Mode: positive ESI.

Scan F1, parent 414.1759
[414.1728,310][precursor] [397.1547,466] [397.1117,223] [396.1700,162] [379.1395,1000][C19H23O8+ (H2O + NH3 lost)] [379.1011,383] [365.1259,164] [361.1285,748][C19H21O7+ (2 H2O + NH3 lost)] [361.0906,186] [351.1446,382][C18H23O7+ (CH5NO2 lost)] [351.1069,261] [343.1180,282][C19H19O6+ (H9NO3 lost)] [333.1336,633][C18H21O6+ (CH7NO3 lost)] [333.0967,278][C17H17O7+ (C2H11NO2 lost)] [319.1180,260][C17H19O6+ (C2H9NO3 lost)] [315.1229,509][C18H19O5+ (CH9NO4 lost)] [305.1026,175][C16H17O6+] [301.1069,225][C17H17O5+] [287.1277,326][C17H19O4+] [273.1123,347][C16H17O4+] [271.1329,168][C17H19O3+] [269.1176,208][C17H17O3+] [259.0966,199] [255.1018,198][C16H15O3+] [245.1178,206][C15H17O3+] [243.1019,179] [241.1225,174][C16H17O2+] [229.1214,164] [227.1067,193][C15H15O2+] [213.0913,186][C14H13O2+] [187.0603,348][C8H11O5+] [169.0496,224][C8H9O4+] [155.0343,230][C7H7O4+] [127.0394,321][C6H7O3+] [101.0601,330][C5H9O2+] [99.0445,283][C5H7O2+]
ID: Ion C19H28NO9+, likely [M+NH4]+ of C19H24O9; structure open. Elutes at 3.9 min.

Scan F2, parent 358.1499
[341.1600,173] [341.1232,652][C16H21O8+ (NH3 lost)] [340.1392,145][C16H22NO7+ (H2O lost)] [323.1496,298] [323.1132,1000][C16H19O7+ (H2O + NH3 lost)] [309.0979,135][C15H17O7+ (CH7NO lost)] [305.1388,266] [305.1024,473][C16H17O6+ (2 H2O + NH3 lost)] [295.1179,515][C15H19O6+ (CH5NO2 lost)] [291.0868,132][C15H15O6+ (CH9NO2 lost)] [287.1287,143] [287.0920,157][C16H15O5+ (H9NO3 lost)] [281.1015,153] [277.1435,192] [277.1077,524][C15H17O5+ (CH7NO3 lost)] [263.0908,214] [259.1330,169] [259.0970,277][C15H15O4+ (CH9NO4 lost)] [249.1123,272][C14H17O4+] [245.0809,186][C14H13O4+] [235.0962,226][C13H15O4+] [233.1167,185] [231.1018,303][C14H15O3+] [219.1011,139][C13H15O3+] [217.1214,134] [217.0860,238][C13H13O3+] [203.1065,174][C13H15O2+] [191.1069,140][C12H15O2+] [189.0909,168][C12H13O2+] [175.1120,143][C12H15O+] [173.0963,178][C12H13O+] [142.0948,154] [141.0911,199][C8H13O2+] [109.0651,175][C7H9O+] [100.0762,219] [81.0705,198][C6H9+]
ID: Composition C16H24NO8+; not identified further. Elutes at 3.9 min.

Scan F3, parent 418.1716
[401.1436,328] [400.1403,226] [383.1348,1000][C18H23O9+ (H2O + NH3 lost)] [383.0963,199] [369.1195,260][C17H21O9+ (CH7NO lost)] [365.1611,246] [365.1231,881][C18H21O8+ (2 H2O + NH3 lost)] [355.1394,395][C17H23O8+ (CH5NO2 lost)] [351.1078,392][C17H19O8+ (CH9NO2 lost)] [347.1127,419][C18H19O7+ (H9NO3 lost)] [337.1286,812][C17H21O7+ (CH7NO3 lost)] [337.0916,233][C16H17O8+ (C2H11NO2 lost)] [333.0977,215][C17H17O7+ (CH11NO3 lost)] [323.1126,398][C16H19O7+ (C2H9NO3 lost)] [319.1181,612][C17H19O6+ (CH9NO4 lost)] [309.1337,194][C16H21O6+] [309.0970,218][C15H17O7+] [305.1019,374][C16H17O6+] [301.1078,283][C17H17O5+] [295.1184,213][C15H19O6+] [291.1232,378][C16H19O5+] [291.0870,216][C15H15O6+] [287.0926,223][C16H15O5+] [277.1075,356][C15H17O5+] [273.1127,282][C16H17O4+] [263.0904,220] [261.1104,211] [259.0967,364][C15H15O4+] [245.0808,202] [231.1016,283] [217.0861,291][C13H13O3+] [205.0855,209][C12H13O3+] [203.1065,196][C13H15O2+] [201.0911,222][C13H13O2+] [177.0903,201] [111.0442,225][C6H7O2+]
ID: Ion C18H28NO10+, likely [M+NH4]+ of C18H24O10; structure open. Elutes at 3.9 min.

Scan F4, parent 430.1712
[413.1458,471][C19H25O10+ (NH3 lost)] [395.1334,1000][C19H23O9+ (H2O + NH3 lost)] [381.1194,248][C18H21O9+ (CH7NO lost)] [377.1616,299] [377.1234,743][C19H21O8+ (2 H2O + NH3 lost)] [367.1392,485][C18H23O8+ (CH5NO2 lost)] [363.1075,233][C18H19O8+ (CH9NO2 lost)] [359.1505,225] [359.1124,285][C19H19O7+ (H9NO3 lost)] [353.1242,208][C17H21O8+ (C2H7NO2 lost)] [349.1287,793][C18H21O7+ (CH7NO3 lost)] [335.1128,379][C17H19O7+ (C2H9NO3 lost)] [331.1544,221] [331.1181,556][C18H19O6+ (CH9NO4 lost)] [321.1338,203][C17H21O6+] [317.1023,379][C17H17O6+] [313.1077,238][C18H17O5+] [303.1233,411][C17H19O5+] [299.0923,212][C17H15O5+] [289.1075,305][C16H17O5+] [287.1284,205][C17H19O4+] [285.1129,334][C17H17O4+] [275.0923,167] [271.0972,262][C16H15O4+] [261.1122,249][C15H17O4+] [257.1175,214][C16H17O3+] [247.0951,176] [245.1179,204][C15H17O3+] [243.1014,272] [241.1223,180][C16H17O2+] [231.1013,177][C14H15O3+] [229.0858,181][C14H13O3+] [227.1073,180][C15H15O2+] [215.1064,203][C14H15O2+] [201.0910,218][C13H13O2+] [189.0915,178][C12H13O2+]
ID: Ion C19H28NO10+, likely [M+NH4]+ of C19H24O10; structure open. Elutes at 3.9 min.

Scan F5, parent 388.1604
[371.1318,425] [371.0453,215] [353.1608,293] [353.1233,1000][C17H21O8+ (H2O + NH3 lost)] [339.1070,236] [335.1493,298] [335.1129,744][C17H19O7+ (2 H2O + NH3 lost)] [325.1285,544][C16H21O7+ (CH5NO2 lost)] [321.0977,229][C16H17O7+ (CH9NO2 lost)] [317.1386,204] [317.1020,228][C17H17O6+ (H9NO3 lost)] [311.1122,212] [307.1180,755][C16H19O6+ (CH7NO3 lost)] [293.1024,411][C15H17O6+ (C2H9NO3 lost)] [289.1436,209] [289.1078,481][C16H17O5+ (CH9NO4 lost)] [279.1231,250][C15H19O5+] [275.0922,315][C15H15O5+] [265.1077,214][C14H17O5+] [261.1128,291][C15H17O4+] [247.0969,314][C14H15O4+] [245.1174,176][C15H17O3+] [243.1012,218][C15H15O3+] [233.1179,183][C14H17O3+] [233.0806,211] [231.1014,167][C14H15O3+] [229.0861,209][C14H13O3+] [219.1010,212] [217.1221,180][C14H17O2+] [215.1070,202][C14H15O2+] [205.0862,196][C12H13O3+] [203.1069,185][C13H15O2+] [201.0911,201][C13H13O2+] [173.0962,173][C12H13O+] [159.0806,164][C11H11O+] [126.0550,163]
ID: Ion C17H26NO9+, likely [M+NH4]+ of C17H22O9; structure open. Likely class: Prenol lipids. Elutes at 3.9 min.

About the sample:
Source given for the study: environmental samples
Mass spectrometer: Q Exactive
Study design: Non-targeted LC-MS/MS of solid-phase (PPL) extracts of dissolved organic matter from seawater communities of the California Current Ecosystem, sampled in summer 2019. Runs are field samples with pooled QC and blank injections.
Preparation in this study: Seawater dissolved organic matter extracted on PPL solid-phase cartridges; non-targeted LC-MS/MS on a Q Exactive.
Extract: PPL solid-phase extraction
Material: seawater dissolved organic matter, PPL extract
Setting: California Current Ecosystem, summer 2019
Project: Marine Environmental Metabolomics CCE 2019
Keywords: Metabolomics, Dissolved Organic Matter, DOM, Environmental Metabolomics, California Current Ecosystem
